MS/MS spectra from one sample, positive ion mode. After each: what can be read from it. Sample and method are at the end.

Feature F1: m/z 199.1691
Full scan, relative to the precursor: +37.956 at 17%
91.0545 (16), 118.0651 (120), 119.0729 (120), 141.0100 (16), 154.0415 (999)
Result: No confident match or formula. Observed at 175 s. Collision energy 40.

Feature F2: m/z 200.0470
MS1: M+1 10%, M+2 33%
91.0544 (17), 118.0651 (109, C8H8N+), 119.0727 (117, C8H9N+•), 141.0101 (15, C7H6ClO+), 154.0414 (999, C8H9ClN+), 155.0447 (78), 200.0466 (76, C9H11ClNO2+ precursor)
Result: [M+H]+, C9H10ClNO2, NC(Cc1ccc(Cl)cc1)C(=O)O, Fenclonine [level 2]. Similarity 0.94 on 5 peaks. Observed at 175 s. Collision energy 40.

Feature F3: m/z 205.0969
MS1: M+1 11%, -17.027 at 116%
118.0652 (250, C8H8N+), 130.0646 (21, C9H8N+), 132.0807 (76, C9H10N+), 142.0646 (30, C10H8N+), 143.0731 (45), 144.0806 (157, C10H10N+), 146.0598 (808, C9H8NO+), 147.0630 (74), 149.0232 (78), 159.0914 (76, C10H11N2+), 170.0598 (60, C11H8NO+), 188.0704 (999, C11H10NO2+), 189.0732 (108), 205.0963 (22, C11H13N2O2+ precursor)
Result: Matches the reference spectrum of Tryptophan. Formula C11H12N2O2, ion [M+H]+, structure NC(Cc1c[nH]c2ccccc12)C(=O)O. The isomer O=C(O)CNCc1c[nH]c2ccccc12 fits about as well. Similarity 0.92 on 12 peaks. Observed at 175 s. Collision energy 40.

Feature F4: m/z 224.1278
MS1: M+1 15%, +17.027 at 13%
58.0659 (92, C3H8N+), 60.0809 (61, C3H10N+), 77.0392 (43, C6H5+), 79.0547 (177, C6H7+), 91.0545 (138, C7H7+), 93.0700 (482, C7H9+), 95.0496 (35, C6H7O+), 119.0486 (76, C8H7O+), 121.0652 (186, C8H9O+), 165.0544 (339, C9H9O3+), 166.0576 (38), 202.0735 (29), 218.9833 (61), 224.1274 (999, C12H18NO3+ precursor)
Result: Ion formula C12H18NO3+; adduct and structure open. Estimated probability 1.00. Observed at 176 s. Collision energy 40.
Candidates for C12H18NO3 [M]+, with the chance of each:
- tyrosine betaine, C[N+](C)(C)C(Cc1ccc(O)cc1)C(=O)O: 0.10
- C[N+](C)(C)CC(OC(=O)O)c1ccccc1 (in silico): 0.05
- other: 0.85

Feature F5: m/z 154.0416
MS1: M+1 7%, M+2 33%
91.0544 (87, C7H7+), 92.0577 (6), 117.0573 (14), 118.0651 (404, C8H8N+), 119.0727 (518, C8H9N+•), 120.0762 (42), 137.0150 (11), 154.0414 (999, C8H9ClN+ precursor)
Result: Ion formula C8H9ClN+; adduct and structure open. Possibly formed in the source. Estimated probability 0.99. Observed at 176 s. Collision energy 40.

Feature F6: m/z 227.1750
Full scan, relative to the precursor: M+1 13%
55.0548 (35, C4H7+), 69.0703 (84, C5H9+), 79.0546 (42, C6H7+), 83.0859 (15, C6H11+), 96.0809 (223, C6H10N+), 97.0659 (15, C6H9O+), 97.0850 (12), 100.1122 (230, C6H14N+), 113.1076 (45, C6H13N2+), 114.0914 (196, C6H12NO+), 115.0945 (13), 209.1642 (173, C12H21N2O+), 210.1689 (20), 227.1749 (999, C12H23N2O2+ precursor)
Result: Ion formula C12H23N2O2+; adduct and structure open. Estimated probability 0.99. Observed at 176 s. Collision energy 40.

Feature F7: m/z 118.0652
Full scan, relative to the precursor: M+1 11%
55.0548 (12), 58.0656 (33), 58.9541 (9), 59.0735 (36), 64.0909 (6), 72.0812 (80), 91.0545 (377, C7H7+), 92.0599 (11), 100.0248 (7), 103.0546 (7), 104.0499 (7), 118.0654 (999, C8H8N+ precursor)
Result: Ion formula C8H8N+; adduct and structure open. Estimated probability 1.00. Observed at 176 s. Collision energy 40.

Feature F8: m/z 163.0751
53.0390 (146, C4H5+), 57.0704 (134), 77.0388 (397, C6H5+), 79.0544 (252, C6H7+), 84.9601 (334), 95.0493 (318, C6H7O+), 105.0332 (117, C7H5O+), 117.0394 (96), 121.0646 (266, C8H9O+), 133.0283 (921, C8H5O2+), 134.0317 (103), 135.0442 (999, C8H7O2+), 145.0344 (356), 163.0729 (264)
Result: Ion formula C10H11O2+; adduct and structure open. Estimated probability 0.99. Observed at 177 s. Collision energy 40.
Candidates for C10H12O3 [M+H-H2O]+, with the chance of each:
- Ethyl 4-methoxybenzoate, CCOC(=O)c1ccc(OC)cc1: 0.20
- other: 0.80

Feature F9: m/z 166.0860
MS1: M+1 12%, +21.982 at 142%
79.0553 (11, C6H7+), 84.9600 (117), 93.0700 (22, C7H9+), 103.0545 (69, C8H7+), 107.0493 (20, C7H7O+), 120.0807 (999, C8H10N+), 121.0839 (91), 131.0485 (30, C9H7O+), 139.0118 (20), 143.0856 (11), 149.0227 (19), 166.0864 (36, C9H12NO2+ precursor)
Result: C9H11NO2, seen as [M+H]+. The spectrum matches Phenylalanine, NC(Cc1ccccc1)C(=O)O (MSI level 2). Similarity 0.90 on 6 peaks. Observed at 177 s. Collision energy 40.

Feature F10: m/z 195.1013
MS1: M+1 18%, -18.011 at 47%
75.0444 (114, C3H7O2+), 89.0598 (113), 91.0549 (81, C7H7+), 120.0562 (77), 121.0644 (221, C8H9O+), 135.0429 (74), 136.0479 (70), 138.0643 (98), 163.0382 (943), 163.0745 (999, C10H11O2+), 164.0413 (121), 164.0772 (69), 177.0905 (324, C11H13O2+), 178.0939 (61)
Result: Ion formula C11H15O3+; adduct and structure open. This ion alone may not settle the call. Estimated probability 0.93. Observed at 177 s. Collision energy 40.

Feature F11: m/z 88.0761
55.0547 (76), 56.0501 (16, C3H6N+), 60.0449 (41, C2H6NO+), 69.9832 (21), 70.0654 (92, C4H8N+), 70.9801 (30), 71.0140 (12), 72.0449 (244, C3H6NO+), 88.0760 (999, C4H10NO+ precursor)
Result: Ion formula C4H10NO+; adduct and structure open. Estimated probability 0.92. Observed at 177 s. Collision energy 40.
Candidates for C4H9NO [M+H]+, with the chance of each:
- Isobutyramide, CC(C)C(N)=O: 0.34
- Dimethylacetamide, CC(=O)N(C)C: 0.17
- Butyramide, CCCC(N)=O: 0.13
- 2-amino-2-methylcyclopropan-1-ol, CC1(N)CC1O: 0.04
- butanal oxime, CCCC=NO: 0.04
- other: 0.28

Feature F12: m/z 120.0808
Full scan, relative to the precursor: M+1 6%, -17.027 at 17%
53.0393 (13), 65.0392 (21, C5H5+), 77.0398 (16), 91.0544 (51, C7H7+), 92.0582 (23), 93.0702 (124, C7H9+), 95.0494 (25), 103.0544 (381, C8H7+), 104.0577 (34), 120.0807 (999, C8H10N+ precursor)
Result: Ion formula C8H10N+; adduct and structure open. Possibly formed in the source. Estimated probability 1.00. Observed at 177 s. Collision energy 40.

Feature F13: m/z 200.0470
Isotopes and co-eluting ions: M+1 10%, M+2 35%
91.0544 (16), 118.0651 (113, C8H8N+), 119.0728 (113, C8H9N+•), 141.0098 (14, C7H6ClO+), 154.0415 (999, C8H9ClN+), 155.0447 (74), 200.0462 (72, C9H11ClNO2+ precursor)
Result: [M+H]+, C9H10ClNO2, NC(Cc1ccc(Cl)cc1)C(=O)O, Fenclonine [level 2]. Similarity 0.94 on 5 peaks. Observed at 178 s. Collision energy 40.

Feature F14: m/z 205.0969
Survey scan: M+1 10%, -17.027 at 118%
118.0654 (254, C8H8N+), 130.0653 (23, C9H8N+), 132.0805 (79, C9H10N+), 142.0646 (28, C10H8N+), 143.0728 (51), 144.0806 (154, C10H10N+), 146.0597 (727, C9H8NO+), 147.0635 (47), 149.0230 (150), 159.0924 (96, C10H11N2+), 170.0606 (53, C11H8NO+), 188.0702 (999, C11H10NO2+), 189.0740 (115), 195.0356 (25)
Result: [M+H]+ of Tryptophan (C11H12N2O2); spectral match. NC(Cc1c[nH]c2ccccc12)C(=O)O Could also be O=C(O)CNCc1c[nH]c2ccccc12. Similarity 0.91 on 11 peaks. Observed at 179 s. Collision energy 40.

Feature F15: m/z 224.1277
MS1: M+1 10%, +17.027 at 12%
58.0657 (115, C3H8N+), 60.0809 (72, C3H10N+), 77.0387 (54, C6H5+), 79.0547 (155, C6H7+), 91.0544 (133, C7H7+), 93.0701 (505, C7H9+), 94.0735 (41), 119.0490 (71, C8H7O+), 121.0647 (187, C8H9O+), 165.0543 (375, C9H9O3+), 201.0771 (43), 202.0732 (31), 218.9834 (78), 224.1276 (999, C12H18NO3+ precursor)
Result: Ion formula C12H18NO3+; adduct and structure open. Estimated probability 1.00. Observed at 179 s. Collision energy 40.
Candidates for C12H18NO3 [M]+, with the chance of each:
- tyrosine betaine, C[N+](C)(C)C(Cc1ccc(O)cc1)C(=O)O: 0.10
- C[N+](C)(C)CC(OC(=O)O)c1ccccc1 (in silico): 0.05
- other: 0.85

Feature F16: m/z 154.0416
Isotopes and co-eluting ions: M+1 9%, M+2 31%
91.0544 (92, C7H7+), 92.0576 (6), 117.0573 (18), 118.0651 (426, C8H8N+), 119.0727 (555, C8H9N+•), 120.0762 (42), 137.0149 (10), 154.0415 (999, C8H9ClN+ precursor)
Result: Ion formula C8H9ClN+; adduct and structure open. Possibly formed in the source. Estimated probability 0.99. Observed at 180 s. Collision energy 40.

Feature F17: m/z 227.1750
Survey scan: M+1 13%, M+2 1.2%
55.0548 (32, C4H7+), 69.0703 (87, C5H9+), 79.0546 (41, C6H7+), 83.0859 (12, C6H11+), 96.0810 (235, C6H10N+), 97.0648 (12, C6H9O+), 97.0844 (13), 100.1122 (173, C6H14N+), 113.1075 (43, C6H13N2+), 114.0914 (246, C6H12NO+), 115.0948 (14), 209.1643 (166, C12H21N2O+), 210.1700 (19), 227.1749 (999, C12H23N2O2+ precursor)
Result: Ion formula C12H23N2O2+; adduct and structure open. Estimated probability 0.99. Observed at 180 s. Collision energy 40.

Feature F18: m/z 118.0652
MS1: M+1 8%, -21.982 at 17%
50.9358 (8), 55.0548 (24), 58.0655 (35), 58.9542 (16), 59.0737 (51), 72.0811 (92), 79.0543 (9), 91.0545 (514, C7H7+), 92.0577 (14), 95.0489 (9), 104.0499 (16), 118.0651 (999, C8H8N+ precursor)
Result: Ion formula C8H8N+; adduct and structure open. Estimated probability 1.00. Observed at 180 s. Collision energy 40.

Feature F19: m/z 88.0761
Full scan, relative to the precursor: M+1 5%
53.0394 (13, C4H5+), 55.0547 (64), 56.0500 (12, C3H6N+), 60.0448 (31, C2H6NO+), 69.9836 (22), 70.0655 (92, C4H8N+), 70.9803 (25), 72.0448 (236, C3H6NO+), 88.0760 (999, C4H10NO+ precursor)
Result: Ion formula C4H10NO+; adduct and structure open. Estimated probability 0.92. Observed at 181 s. Collision energy 40.
Candidates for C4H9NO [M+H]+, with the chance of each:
- Isobutyramide, CC(C)C(N)=O: 0.34
- Dimethylacetamide, CC(=O)N(C)C: 0.17
- Butyramide, CCCC(N)=O: 0.13
- 2-amino-2-methylcyclopropan-1-ol, CC1(N)CC1O: 0.04
- butanal oxime, CCCC=NO: 0.04
- other: 0.28

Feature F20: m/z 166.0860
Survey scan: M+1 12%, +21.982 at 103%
79.0548 (11, C6H7+), 84.9601 (121), 91.0548 (11, C7H7+), 93.0698 (23, C7H9+), 103.0544 (76, C8H7+), 107.0487 (19, C7H7O+), 120.0807 (999, C8H10N+), 120.1116 (12), 121.0839 (88), 131.0487 (29, C9H7O+), 139.0123 (18), 149.0233 (12), 166.0869 (39, C9H12NO2+ precursor)
Result: C9H11NO2, seen as [M+H]+. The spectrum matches Phenylalanine, NC(Cc1ccccc1)C(=O)O (MSI level 2). No standard was run, so an isomer is possible. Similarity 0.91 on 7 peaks. Observed at 181 s. Collision energy 40.

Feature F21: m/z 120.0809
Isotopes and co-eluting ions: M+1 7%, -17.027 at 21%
65.0392 (18, C5H5+), 91.0547 (70, C7H7+), 92.0583 (28), 93.0702 (115, C7H9+), 95.0489 (23), 103.0545 (376, C8H7+), 104.0579 (26), 120.0808 (999, C8H10N+ precursor)
Result: Ion formula C8H10N+; adduct and structure open. Possibly formed in the source. Estimated probability 1.00. Observed at 181 s. Collision energy 40.

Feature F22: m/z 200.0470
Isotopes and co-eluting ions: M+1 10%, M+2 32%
91.0544 (16), 118.0651 (113, C8H8N+), 119.0727 (116, C8H9N+•), 141.0098 (14, C7H6ClO+), 154.0415 (999, C8H9ClN+), 154.0642 (13), 154.0871 (13), 155.0447 (78), 200.0460 (73, C9H11ClNO2+ precursor)
Result: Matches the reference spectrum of Fenclonine. Formula C9H10ClNO2, ion [M+H]+, structure NC(Cc1ccc(Cl)cc1)C(=O)O. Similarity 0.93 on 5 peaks. Observed at 182 s. Collision energy 40.

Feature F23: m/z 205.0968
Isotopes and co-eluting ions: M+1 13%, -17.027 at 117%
84.9595 (56), 118.0655 (232, C8H8N+), 132.0801 (92, C9H10N+), 142.0652 (36, C10H8N+), 144.0806 (137, C10H10N+), 146.0597 (807, C9H8NO+), 147.0624 (67), 149.0231 (227), 159.0914 (103, C10H11N2+), 170.0599 (83, C11H8NO+), 177.0255 (39), 188.0702 (999, C11H10NO2+), 189.0736 (101), 195.0348 (54)
Result: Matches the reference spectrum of Tryptophan. Formula C11H12N2O2, ion [M+H]+, structure NC(Cc1c[nH]c2ccccc12)C(=O)O. Alternative with the same formula: O=C(O)CNCc1c[nH]c2ccccc12. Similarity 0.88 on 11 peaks. Observed at 182 s. Collision energy 40.

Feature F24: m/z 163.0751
53.0391 (172, C4H5+), 57.0704 (133), 77.0390 (488, C6H5+), 79.0547 (234, C6H7+), 84.9600 (374), 95.0493 (284, C6H7O+), 100.0247 (125), 105.0336 (134, C7H5O+), 117.0392 (126), 121.0647 (245, C8H9O+), 133.0283 (946, C8H5O2+), 135.0440 (999, C8H7O2+), 145.0341 (395), 163.0728 (298)
Result: Ion formula C10H11O2+; adduct and structure open. Estimated probability 0.99. Observed at 182 s. Collision energy 40.
Candidates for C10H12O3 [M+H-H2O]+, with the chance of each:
- Ethyl 4-methoxybenzoate, CCOC(=O)c1ccc(OC)cc1: 0.20
- other: 0.80

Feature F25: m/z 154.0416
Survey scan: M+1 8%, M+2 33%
72.9378 (6), 91.0545 (95, C7H7+), 113.9639 (6), 117.0574 (16), 118.0651 (422, C8H8N+), 119.0728 (543, C8H9N+•), 119.1038 (7), 120.0764 (41), 137.0154 (10), 154.0415 (999, C8H9ClN+ precursor)
Result: Ion formula C8H9ClN+; adduct and structure open. Possibly formed in the source. Estimated probability 0.99. Observed at 183 s. Collision energy 40.

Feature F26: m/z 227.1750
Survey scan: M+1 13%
55.0547 (53, C4H7+), 69.0704 (81, C5H9+), 79.0547 (37, C6H7+), 83.0862 (23, C6H11+), 96.0810 (230, C6H10N+), 97.0648 (15, C6H9O+), 97.0836 (14), 100.1123 (306, C6H14N+), 101.1157 (19), 113.1072 (40, C6H13N2+), 114.0914 (237, C6H12NO+), 209.1644 (184, C12H21N2O+), 210.1676 (20), 227.1749 (999, C12H23N2O2+ precursor)
Result: Ion formula C12H23N2O2+; adduct and structure open. Estimated probability 0.99. Observed at 183 s. Collision energy 40.

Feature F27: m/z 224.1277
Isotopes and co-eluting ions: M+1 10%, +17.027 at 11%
58.0655 (114, C3H8N+), 60.0809 (86, C3H10N+), 77.0387 (56, C6H5+), 79.0547 (169, C6H7+), 91.0544 (131, C7H7+), 93.0702 (470, C7H9+), 119.0492 (53, C8H7O+), 121.0646 (158, C8H9O+), 165.0538 (345), 200.9724 (40), 201.0781 (46), 202.0742 (45), 218.9831 (74), 224.1278 (999, C12H18NO3+ precursor)
Result: Ion formula C12H18NO3+; adduct and structure open. Estimated probability 1.00. Observed at 183 s. Collision energy 40.
Candidates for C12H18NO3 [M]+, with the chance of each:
- tyrosine betaine, C[N+](C)(C)C(Cc1ccc(O)cc1)C(=O)O: 0.10
- C[N+](C)(C)CC(OC(=O)O)c1ccccc1 (in silico): 0.05
- other: 0.85

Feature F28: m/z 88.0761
55.0546 (86), 60.0449 (39, C2H6NO+), 69.9835 (21), 70.0657 (99, C4H8N+), 70.9801 (23), 71.0125 (12), 72.0448 (241, C3H6NO+), 73.0530 (13), 84.0076 (11), 88.0760 (999, C4H10NO+ precursor)
Result: Ion formula C4H10NO+; adduct and structure open. Estimated probability 0.92. Observed at 184 s. Collision energy 40.
Candidates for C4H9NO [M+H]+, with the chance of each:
- Isobutyramide, CC(C)C(N)=O: 0.34
- Dimethylacetamide, CC(=O)N(C)C: 0.17
- Butyramide, CCCC(N)=O: 0.13
- 2-amino-2-methylcyclopropan-1-ol, CC1(N)CC1O: 0.04
- butanal oxime, CCCC=NO: 0.04
- other: 0.28

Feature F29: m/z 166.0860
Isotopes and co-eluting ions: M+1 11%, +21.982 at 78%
79.0544 (11, C6H7+), 84.9600 (137), 88.9906 (12), 93.0698 (19, C7H9+), 103.0545 (67, C8H7+), 107.0494 (24, C7H7O+), 120.0807 (999, C8H10N+), 121.0843 (88), 131.0492 (29, C9H7O+), 149.0230 (24), 166.0871 (34, C9H12NO2+ precursor)
Result: Putatively Phenylalanine (C9H11NO2, [M+H]+): NC(Cc1ccccc1)C(=O)O. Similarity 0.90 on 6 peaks. Observed at 184 s. Collision energy 40.

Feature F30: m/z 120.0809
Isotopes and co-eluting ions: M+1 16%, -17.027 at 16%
65.0388 (26, C5H5+), 77.0394 (17, C6H5+), 79.0538 (17, C6H7+), 91.0546 (53, C7H7+), 92.0580 (24), 93.0582 (16), 93.0702 (114, C7H9+), 95.0490 (22), 103.0545 (401, C8H7+), 104.0582 (27), 105.0707 (12), 120.0807 (999, C8H10N+ precursor)
Result: Ion formula C8H10N+; adduct and structure open. Possibly formed in the source. Estimated probability 1.00. Observed at 184 s. Collision energy 40.

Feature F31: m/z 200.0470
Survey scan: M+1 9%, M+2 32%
91.0544 (16), 118.0651 (109, C8H8N+), 119.0728 (109, C8H9N+•), 141.0101 (14, C7H6ClO+), 154.0415 (999, C8H9ClN+), 154.0635 (16), 154.0872 (12), 155.0448 (71), 200.0459 (70, C9H11ClNO2+ precursor)
Result: C9H10ClNO2, seen as [M+H]+. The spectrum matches Fenclonine, NC(Cc1ccc(Cl)cc1)C(=O)O (MSI level 2). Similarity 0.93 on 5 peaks. Observed at 185 s. Collision energy 40.

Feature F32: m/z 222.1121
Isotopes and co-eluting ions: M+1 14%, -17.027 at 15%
58.0657 (437, C3H8N+), 89.0597 (71), 91.0544 (296, C7H7+), 118.0411 (100, C8H6O+•), 119.0486 (399, C8H7O+), 120.0804 (119, C8H10N+), 135.0444 (290, C8H7O2+), 154.0701 (74), 163.0380 (179), 172.0819 (107), 178.1224 (342, C11H16NO+), 200.0763 (343), 209.0123 (104), 222.1120 (999, C12H16NO3+ precursor)
Result: Ion formula C12H16NO3+; adduct and structure open. Estimated probability 1.00. Observed at 186 s. Collision energy 40.
Candidates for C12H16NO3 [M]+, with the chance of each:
- C[N+](C)(C)CC(=O)c1ccc(C(=O)O)cc1 (in silico): 0.14
- C[N+](C)(C)C(C(=O)O)C(=O)c1ccccc1 (in silico): 0.03
- other: 0.83

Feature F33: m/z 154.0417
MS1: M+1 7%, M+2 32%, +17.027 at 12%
72.9375 (8), 91.0545 (92, C7H7+), 113.9638 (10), 117.0574 (18), 118.0651 (410, C8H8N+), 119.0728 (539, C8H9N+•), 120.0764 (41), 137.0152 (10), 154.0415 (999, C8H9ClN+ precursor)
Result: Ion formula C8H9ClN+; adduct and structure open. Possibly formed in the source. Estimated probability 0.99. Observed at 186 s. Collision energy 40.

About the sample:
Organism: Homo sapiens
Mass spectrometer: Thermo Q Exactive HF-X Orbitrap
Sample metadata: genotype: ESRP1 knockdown (shRNA); method: positive ion mode; material: gastric cancer cells; strain: SNU-668 Erastin-resistant; chromatography: Reversed phase; ACQUITY UPLC HSS T3 (100 x 2.1 mm, 1.8 µm); sample source: siESRP1_1
Project: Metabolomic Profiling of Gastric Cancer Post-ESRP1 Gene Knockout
